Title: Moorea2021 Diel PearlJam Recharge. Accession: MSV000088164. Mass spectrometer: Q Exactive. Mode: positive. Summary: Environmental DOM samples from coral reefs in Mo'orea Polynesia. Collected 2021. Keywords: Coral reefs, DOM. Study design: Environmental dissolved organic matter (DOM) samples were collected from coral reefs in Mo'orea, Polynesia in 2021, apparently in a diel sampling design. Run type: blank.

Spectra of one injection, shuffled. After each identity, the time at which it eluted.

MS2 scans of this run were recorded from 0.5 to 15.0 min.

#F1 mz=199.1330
79.054/8 [C6H7+]
81.070/12 [C6H9+]
93.070/17 [C7H9+]
95.049/6 [C6H7O+]
95.086/20 [C7H11+]
97.065/11 [C6H9O+]
107.086/28 [C8H11+ (C3H8O3 lost)]
109.065/18 [C7H9O+ (C4H10O2 lost)]
109.101/8 [C8H13+ (C3H6O3 lost)]
121.101/41 [C9H13+ (C2H6O3 lost)]
123.081/20 [C8H11O+ (C3H8O2 lost)]
125.003/9
125.096/10 [C8H13O+ (C3H6O2 lost)]
135.117/41 [C10H15+ (CH2O2 + H2O lost)]
139.075/9 [C8H11O2+ (C3H8O lost)]
139.112/13 [C9H15O+ (C2H4O2 lost)]
145.101/15 [C11H13+ (3 H2O lost)]
153.128/24 [C10H17O+ (CH2O2 lost)]
158.003/8
163.112/46 [C11H15O+ (2 H2O lost)]
181.123/100 [C11H17O2+ (H2O lost)]
199.133/18 [precursor]
#F2 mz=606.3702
87.044/100 [C4H7O2+]
89.060/37 [C4H9O2+]
103.039/13 [C4H7O3+]
117.055/12 [C5H9O3+]
127.075/4 [C7H11O2+]
131.071/7 [C6H11O3+]
133.086/23 [C6H13O3+]
177.112/7 [C8H17O4+]
271.939/2
312.173/3
414.100/3
436.087/3
527.975/3
#F3 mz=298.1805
91.054/2
107.049/8 [C7H7O+]
117.070/2
153.070/3
165.070/11 [C13H9+]
167.086/6 [C13H11+]
179.086/1
180.094/16 [C14H12+•]
193.102/4
194.109/1
195.117/60 [C15H15+]
239.107/100 [C16H15O2+ (C3H9N lost)]
263.128/1
298.181/74 [precursor]
#F4 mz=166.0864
94.029/62 [C5H4NO+ (C4H8O lost)]
112.039/1
120.081/4 [C8H10N+ (CH2O2 lost)]
122.097/1
148.022/10
148.076/17 [C9H10NO+ (H2O lost)]
166.086/100 [precursor]
#F5 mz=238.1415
81.070/2
91.054/2
95.049/1
95.085/3 [C7H11+]
99.044/7 [C5H7O2+]
119.086/10 [C9H11+]
120.089/1
123.081/15 [C8H11O+]
127.075/1
137.096/1
143.044/1
145.023/1
147.080/7 [C10H11O+ (CH10NNaO2 lost)]
155.107/4 [C9H15O2+ (C2H6NNaO lost)]
165.091/22 [C10H13O2+ (CH8NNaO lost)]
178.130/1
183.102/50 [C10H15O3+ (CH6NNa lost)]
203.047/2
203.065/9
220.143/2
221.076/12
238.142/100 [precursor]
#F6 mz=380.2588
79.054/1
91.054/27 [C7H7+]
93.070/1
105.070/2
117.070/2
119.086/1
131.086/1
157.101/2
159.117/2
171.117/2
183.117/5 [C14H15+]
184.125/8
197.133/3
219.117/2
229.124/1
233.133/1
243.139/10 [C16H19O2+]
275.180/29 [C21H23+]
321.185/100 [C22H25O2+ (C3H9N lost)]
380.259/89 [precursor]
#F7 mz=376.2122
82.945/4
88.883/4
107.086/4 [C8H11+]
121.064/4
135.081/69 [C9H11O+]
161.097/4 [C11H13O+]
173.096/14 [C12H13O+]
209.118/50 [C12H17O3+]
223.135/5
299.360/5
317.082/5
317.117/9
320.109/4
331.834/5
376.212/100 [precursor]
#F8 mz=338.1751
91.054/20 [C7H7+]
115.054/1
119.049/5 [C8H7O+]
131.049/2
173.060/3 [C11H9O2+]
179.085/1
187.039/1
192.093/5
193.101/2
205.101/1
207.117/13 [C16H15+]
217.101/1
220.089/2
233.097/2
234.104/14 [C17H14O+•]
235.112/36 [C17H15O+]
237.091/3 [C16H13O2+]
251.107/7 [C17H15O2+ (C4H9NO lost)]
261.091/1
264.078/2
279.102/59 [C18H15O3+ (C3H9N lost)]
338.175/100 [precursor]
#F9 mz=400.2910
75.044/65 [C3H7O2+]
89.060/34 [C4H9O2+]
91.039/8 [C3H7O3+]
97.065/18 [C6H9O+]
99.081/17 [C6H11O+]
101.060/6 [C5H9O2+]
103.075/22 [C5H11O2+]
113.060/26 [C6H9O2+]
115.076/57 [C6H11O2+]
117.054/5 [C5H9O3+]
117.091/33 [C6H13O2+]
133.086/100 [C6H13O3+]
147.102/19 [C7H15O3+]
173.118/53 [C9H17O3+]
191.128/47 [C9H19O4+]
205.143/5 [C10H21O4+]
249.170/23
251.106/5
267.181/5 [C12H27O6+]
307.211/10 [C15H31O6+ (C3H11NO2 lost)]
325.224/10
383.265/76 [C18H39O8+ (NH3 lost)]
#F10 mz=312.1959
91.054/5 [C7H7+]
105.070/1
115.054/1
117.070/92 [C9H9+]
117.091/3
129.070/8 [C10H9+]
131.049/1
179.085/2
207.117/57 [C16H15+]
211.112/1
253.123/100 [C17H17O2+ (C3H9N lost)]
312.196/88 [precursor]
#F11 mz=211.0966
81.070/3
105.034/3
107.086/7 [C8H11+]
109.065/12 [C7H9O+]
109.101/4 [C8H13+]
111.044/23 [C6H7O2+]
119.086/14 [C9H11+ (C2H4O4 lost)]
121.101/3
123.080/26 [C8H11O+ (C3H4O3 lost)]
123.117/9 [C9H15+ (C2O4 lost)]
127.075/16 [C7H11O2+ (C4H4O2 lost)]
133.101/7 [C10H13+ (CH2O4 lost)]
147.117/27
149.060/6 [C9H9O2+ (C2H6O2 lost)]
151.076/15 [C9H11O2+ (C2H4O2 lost)]
151.112/70
165.128/6
169.086/100 [C9H13O3+ (C2H2O lost)]
175.112/9
193.086/3
193.122/15
211.096/19 [precursor]
#F12 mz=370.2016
80.055/4
87.044/8 [C4H7O2+]
89.060/50
91.054/5 [C7H7+]
102.068/6
124.081/2
131.049/11 [C9H7O+]
131.086/100 [C10H11+]
133.086/26
143.086/3
149.060/3
155.099/4
173.060/5 [C11H9O2+]
177.113/10
219.066/3
221.136/3
265.123/14 [C18H17O2+]
283.176/3
293.117/9 [C19H17O3+ (C3H11NO lost)]
311.092/17
311.129/60 [C19H19O4+ (C3H9N lost)]
370.202/82 [precursor]
#F13 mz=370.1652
89.060/4
101.060/34 [C5H9O2+]
103.039/22 [C4H7O3+]
114.091/6 [C6H12NO+]
119.085/5 [C9H11+]
161.096/4 [C11H13O+]
163.075/4
194.073/13 [C14H10O+•]
195.080/4 [C14H11O+]
223.111/6
233.096/5 [C17H13O+]
238.062/10 [C15H10O3+•]
249.090/5
265.122/9 [C18H17O2+]
267.102/8 [C17H15O3+]
267.137/4
282.052/5
293.080/17 [C18H13O4+ (C3H11NO lost)]
293.117/21 [C19H17O3+ (C2H7NO2 lost)]
311.092/100 [C18H15O5+ (C3H9N lost)]
311.127/10
370.164/38 [precursor]
#F14 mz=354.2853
91.054/8 [C7H7+]
99.080/6 [C6H11O+]
103.039/7 [C4H7O3+]
105.070/9 [C8H9+]
115.075/6 [C6H11O2+]
117.070/6 [C9H9+]
117.091/100 [C6H13O2+]
131.086/5 [C10H11+]
143.085/5 [C11H11+]
149.096/11 [C10H13O+]
166.122/8 [C10H16NO+]
175.133/40 [C9H19O3+]
193.143/9 [C9H21O4+]
221.134/10
231.118/22
233.175/6
249.127/18
265.124/6
277.123/16
295.098/8
295.133/26
309.227/72 [C15H33O6+ (C2H7N lost)]
#F15 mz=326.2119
91.054/10 [C7H7+]
103.075/3
105.070/23 [C8H9+]
107.049/12 [C7H7O+]
117.070/8 [C9H9+]
117.091/3
121.065/6 [C8H9O+]
129.070/8 [C10H9+]
143.086/5 [C11H11+]
148.076/3
163.075/5 [C10H11O2+]
171.081/3
175.076/7 [C11H11O2+]
192.065/12
205.102/3
207.117/21 [C16H15+]
221.133/3
231.116/5 [C18H15+ (C3H13NO2 lost)]
249.128/20 [C18H17O+ (C3H11NO lost)]
267.138/100 [C18H19O2+ (C3H9N lost)]
291.160/3
326.212/79 [precursor]
#F16 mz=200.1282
88.968/1
89.060/36 [C4H9O2+]
91.054/4
93.070/16 [C7H9+]
95.049/20 [C6H7O+]
103.054/2
109.065/3
121.065/100 [C8H9O+ (C2H9NO2 lost)]
128.951/6
135.945/2
136.022/9
138.017/8
139.075/3
146.961/2
147.080/2
151.009/3
153.004/3
158.961/3
165.091/18 [C10H13O2+ (H2O + NH3 lost)]
181.989/18
183.102/29 [C10H15O3+ (NH3 lost)]
184.976/2
#F17 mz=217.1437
79.055/2
80.948/5
81.070/30 [C6H9+]
83.049/46 [C5H7O+]
85.065/70 [C5H9O+]
89.023/2
89.060/7 [C4H9O2+]
99.081/27 [C6H11O+]
101.060/91 [C5H9O2+]
111.044/55 [C6H7O2+]
111.081/3
113.060/2
117.091/30 [C6H13O2+]
121.101/2
127.075/5 [C7H11O2+ (C4H10O2 lost)]
129.055/22 [C6H9O3+ (C5H12O lost)]
135.102/50 [C6H15O3+ (C5H6O lost)]
139.075/5 [C8H11O2+ (C3H10O2 lost)]
155.070/100 [C8H11O3+ (C3H10O lost)]
173.081/94 [C8H13O4+ (C3H8 lost)]
199.097/9
217.142/2 [precursor]
#F18 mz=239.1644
79.055/15 [C6H7+]
93.070/11 [C7H9+]
95.086/28 [C7H11+]
97.065/33 [C6H9O+]
99.081/13 [C6H11O+]
105.070/13 [C8H9+]
109.101/25 [C8H13+]
113.060/27 [C6H9O2+]
119.086/22 [C9H11+]
123.080/28 [C8H11O+]
125.060/15 [C7H9O2+]
127.112/11 [C8H15O+]
133.101/16 [C10H13+]
137.096/31 [C9H13O+]
155.107/23 [C9H15O2+ (C5H8O lost)]
161.133/15
175.148/19
177.128/15 [C12H17O+ (C2H6O2 lost)]
193.159/100 [C13H21O+ (CH2O2 lost)]
203.144/12 [C14H19O+ (2 H2O lost)]
221.154/98 [C14H21O2+ (H2O lost)]
239.164/67 [precursor]
#F19 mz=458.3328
75.044/63 [C3H7O2+]
87.044/4 [C4H7O2+]
89.060/10 [C4H9O2+]
91.039/9 [C3H7O3+]
97.065/22 [C6H9O+]
99.081/22 [C6H11O+]
103.075/10 [C5H11O2+]
113.060/33 [C6H9O2+]
115.075/66 [C6H11O2+]
117.091/37 [C6H13O2+]
131.070/4
133.086/100 [C6H13O3+]
147.102/6 [C7H15O3+]
173.117/61 [C9H17O3+]
175.133/8 [C9H19O3+]
191.128/55 [C9H19O4+]
231.159/6 [C12H23O4+]
249.170/23 [C12H25O5+]
307.212/14
365.254/4 [C18H37O7+ (C3H11NO2 lost)]
383.264/7 [C18H39O8+ (C3H9NO lost)]
441.306/49 [C21H45O9+ (NH3 lost)]
#F20 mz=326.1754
91.054/11 [C7H7+]
105.034/5 [C7H5O+]
105.070/5 [C8H9+]
118.041/2
131.049/2 [C9H7O+]
135.044/7 [C8H7O2+]
149.024/4 [C8H5O3+]
167.086/2 [C13H11+]
175.076/5 [C11H11O2+]
178.078/1
179.086/2 [C14H11+]
181.102/1 [C14H13+]
193.101/10 [C15H13+]
205.102/4 [C16H13+]
209.096/4 [C15H13O+]
221.096/30 [C16H13O+]
223.113/2 [C16H15O+]
239.107/6 [C16H15O2+ (C4H9NO lost)]
249.091/32 [C17H13O2+ (C3H11NO lost)]
267.102/36 [C17H15O3+ (C3H9N lost)]
285.113/1
326.175/100 [precursor]
#F21 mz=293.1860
75.044/2 [C3H7O2+]
80.948/1
99.045/1 [C5H7O2+]
101.060/1 [C5H9O2+]
113.003/1
115.076/1 [C6H11O2+]
131.085/1 [C10H11+]
163.087/16 [C9H11N2O+]
168.133/1
232.819/1
247.133/1 [C15H19O3+ (CH6N2 lost)]
275.128/1
293.186/100 [precursor]
#F22 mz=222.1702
85.065/8 [C5H9O+]
87.044/34 [C4H7O2+]
89.060/14 [C4H9O2+]
103.075/100 [C5H11O2+]
119.049/3
129.091/15 [C7H13O2+ (C3H11NO2 lost)]
133.086/13 [C6H13O3+ (C4H11NO lost)]
143.107/2
147.102/20 [C7H15O3+ (C3H9NO lost)]
163.039/1
163.076/1
177.055/2
178.123/2
204.138/1
205.143/10 [C10H21O4+ (NH3 lost)]
#F23 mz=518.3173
87.044/100 [C4H7O2+]
89.060/23 [C4H9O2+]
103.039/5
117.054/2
131.070/4 [C6H11O3+]
133.086/14 [C6H13O3+]
175.097/1 [C8H15O4+]
177.112/3 [C8H17O4+]
219.123/3 [C10H19O5+]
501.292/3 [C22H45O12+ (NH3 lost)]

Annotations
F1 (199.1330): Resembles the [M+H]+ spectrum of Loliolide (CC1(C)CC(O)CC2(C)OC(=O)C=C12, m/z 197.1172); the precursor differs by +H2. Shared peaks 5, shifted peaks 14. So [M+H]+ of C11H18O3. The scaffold is a hypothesis. It comes off at 373 s.
F2 (606.3702): C26H56NO14+; most likely C26H52O14 as [M+NH4]+. No structure assigned. It comes off at 319 s.
Ranked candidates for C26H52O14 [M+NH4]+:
CC(=O)OCCOCCOCCOCCOCCOCCOCCOCCOCCOCCOCCOCCO (in silico), p=23%
other, p=77%
F3 (298.1805): The ion is C19H24NO2+. Likely class: Benzene and substituted derivatives. It comes off at 318 s.
F4 (166.0864): The ion is C9H12NO2+. It comes off at 316 s.
Ranked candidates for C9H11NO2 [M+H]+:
3-propan-2-yl-3H-pyrrolo[1,2-c][1,3]oxazol-1-one, CC(C)C1OC(=O)c2cccn21, p=10%
other, p=90%
F5 (238.1415): The ion is C11H21NNaO3+. Another ion of the same compound would help confirm this. It comes off at 354 s.
F6 (380.2588): Best ion formula, uncertain: C25H34NO2+. Estimated probability 0.86. It comes off at 373 s.
F7 (376.2122): The ion is C21H30NO5+. It comes off at 330 s.
F8 (338.1751): The ion is C21H24NO3+. Estimated probability 1.00. It comes off at 285 s.
F9 (400.2910): C18H42NO8+; most likely C18H38O8 as [M+NH4]+. No structure assigned. It comes off at 316 s.
F10 (312.1959): C20H26NO2+; most likely C20H26NO2 as [M]+. No structure assigned. Estimated probability 0.80. It comes off at 339 s.
F11 (211.0966): The ion is C11H15O4+. It comes off at 285 s.
F12 (370.2016): The ion is C22H28NO4+. It comes off at 301 s.
F13 (370.1652): Best ion formula, uncertain: C21H24NO5+. Estimated probability 0.87. It comes off at 297 s.
F14 (354.2853): C17H40NO6+; most likely C17H36O6 as [M+NH4]+. No structure assigned. Likely class: Organooxygen compounds. Estimated probability 0.91. It comes off at 333 s.
Ranked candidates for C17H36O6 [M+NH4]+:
CCOCC(C)OCC(C)OCC(C)OCC(C)OCC(C)O, p=43%
CCOC(C)COC(C)COC(C)COC(C)COC(C)CO, p=11%
CCOCCCOCCCOCCCOCCCOCCCO (in silico), p=3%
other, p=43%
F15 (326.2119): The ion is C21H28NO2+. It comes off at 359 s.
F16 (200.1282): The ion is C10H18NO3+. Estimated probability 1.00. It comes off at 338 s.
F17 (217.1437): The ion is C11H21O4+. It comes off at 291 s.
F18 (239.1644): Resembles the [M+H-H2O]+ spectrum of 5-(6-Methyl-6-hydroxyheptyl)furan-2(5H)-one (CC(C)(O)CCCCCC1C=CC(=O)O1, m/z 195.1380); the precursor differs by +C2H4O. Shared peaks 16, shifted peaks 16. That gives C14H23O3+. Treat the relationship as a lead only. It comes off at 366 s.
F19 (458.3328): C21H48NO9+; most likely C21H44O9 as [M+NH4]+. No structure assigned. Likely class: Organooxygen compounds. Estimated probability 0.99. It comes off at 357 s.
F20 (326.1754): The ion is C20H24NO3+. It comes off at 301 s.
F21 (293.1860): C16H25N2O3+; most likely C16H24N2O3 as [M+H]+. No structure assigned. Estimated probability 0.71. It comes off at 301 s.
F22 (222.1702): The ion is C10H24NO4+. Estimated probability 0.99. It comes off at 299 s.
F23 (518.3173): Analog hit: undecaethylene glycol | OCCOCCOCCOCCOCCOCCOCCOCCOCCOCCOCCO | [M+NH4]+ | delta -2.0157 | -H2. 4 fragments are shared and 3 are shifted. That gives C22H44O12 ([M+NH4]+). The formula is firmer than the structure. It comes off at 300 s.
